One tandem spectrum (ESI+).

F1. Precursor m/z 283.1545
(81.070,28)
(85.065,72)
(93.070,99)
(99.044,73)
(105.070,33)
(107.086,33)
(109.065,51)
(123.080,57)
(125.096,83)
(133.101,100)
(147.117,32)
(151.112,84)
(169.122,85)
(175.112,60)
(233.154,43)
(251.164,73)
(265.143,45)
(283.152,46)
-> Composition C15H23O5+; not identified further. Retention time: 6.3 min.
Peak assignments: 81.070: C6H9+; 85.065: C5H9O+; 93.070: C7H9+; 99.044: C5H7O2+; 105.070: C8H9+; 107.086: C8H11+; 109.065: C7H9O+; 147.117: C11H15+; 151.112: C10H15O+; 169.122: C10H17O2+; 175.112: C12H15O+; 265.143: C15H21O4+ (H2O lost); 283.152: C15H23O5+ precursor

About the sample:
Source given for the study: environmental samples
Acquired on: Q Exactive
Preparation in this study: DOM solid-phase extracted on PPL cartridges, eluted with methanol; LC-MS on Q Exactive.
This injection: extract: PPL solid-phase extraction, methanol; material: seawater dissolved organic matter (PPL extract); setting: water depth 900 m
Project: DOM - Patagonia Fjord
